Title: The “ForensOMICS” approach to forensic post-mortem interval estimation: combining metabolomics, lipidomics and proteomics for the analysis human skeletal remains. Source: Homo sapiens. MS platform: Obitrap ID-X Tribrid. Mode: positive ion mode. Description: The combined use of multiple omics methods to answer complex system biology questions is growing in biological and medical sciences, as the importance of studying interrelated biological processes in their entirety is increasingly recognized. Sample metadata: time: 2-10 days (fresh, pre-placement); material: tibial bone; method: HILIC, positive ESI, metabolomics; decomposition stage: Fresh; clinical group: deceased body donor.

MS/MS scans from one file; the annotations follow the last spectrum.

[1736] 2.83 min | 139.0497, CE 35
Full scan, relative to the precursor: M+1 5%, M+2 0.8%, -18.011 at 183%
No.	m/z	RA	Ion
1	66.0334	9.1	C4H4N+ loss of C2H3NO2
2	93.0442	48.5	C5H5N2+ loss of CH2O2
3	121.0390	100.0	C6H5N2O+ loss of H2O
[1742] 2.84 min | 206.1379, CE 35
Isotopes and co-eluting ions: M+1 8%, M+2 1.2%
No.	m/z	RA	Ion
1	56.0127	6.4	C2H2NO+
2	57.0695	6.7	C4H9+
3	58.0648	32.6	C3H8N+
4	59.0488	6.1	C3H7O+
5	67.0538	9.1	C5H7+
6	69.0694	5.3	C5H9+
7	74.0232	15.2	C2H4NO2+
8	76.0753	100.0	C3H10NO+
9	84.0439	10.1	C4H6NO+
10	85.0644	6.9	C5H9O+
11	95.0486	9.4	C6H7O+
12	102.0544	20.3	C4H8NO2+
13	103.0748	4.2	C5H11O2+
14	170.1167	14.4	C9H16NO2+ loss of 2 H2O
15	188.1273	26.7	C9H18NO3+ loss of H2O
16	206.1378	40.1	C9H20NO4+ precursor
[1761] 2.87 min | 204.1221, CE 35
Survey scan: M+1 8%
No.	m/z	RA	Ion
1	55.0538	8.3	C4H7+
2	56.0491	4.4	C3H6N+
3	57.0330	4.6	C3H5O+
4	73.0644	6.2	C4H9O+
5	86.0595	10.8	C4H8NO+
6	100.0750	100.0	C5H10NO+
7	104.0699	5.2	C4H10NO2+
8	111.0361	3.1
9	142.1218	47.9	C8H16NO+ loss of CH2O3
10	142.9381	3.1
11	176.1657	3.2
12	186.1115	15.3	C9H16NO3+ loss of H2O
13	188.1063	3.9
14	204.1220	98.5	C9H18NO4+ precursor
[1774] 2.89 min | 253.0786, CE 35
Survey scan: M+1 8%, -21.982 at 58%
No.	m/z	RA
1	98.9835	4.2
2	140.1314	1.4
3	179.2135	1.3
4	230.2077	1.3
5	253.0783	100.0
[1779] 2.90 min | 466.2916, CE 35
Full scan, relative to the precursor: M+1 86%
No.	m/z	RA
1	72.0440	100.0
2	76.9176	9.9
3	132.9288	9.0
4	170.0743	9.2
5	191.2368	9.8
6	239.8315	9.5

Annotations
1736 (139.0497): C6H7N2O2+; most likely C6H6N2O2 as [M+H]+. No structure assigned.
Structure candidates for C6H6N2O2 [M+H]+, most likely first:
Urocanic acid, O=C(O)C=Cc1cnc[nH]1 24%
2-aminonicotinic acid, Nc1ncccc1C(=O)O 9%
not listed 67%
1742 (206.1379): Level 2: Dexpanthenol | C9H19NO4 | [M+H]+ | O=C(NCCCO)C(O)C(C)(C)CO
1761 (204.1221): Composition C9H18NO4+; not identified further.
1774 (253.0786): C9H14N2NaO5+; most likely C9H14N2O5 as [M+Na]+. No structure assigned. Class: Carboxylic acids and derivatives. This ion alone may not settle the call.
1779 (466.2916): No confident match or formula.
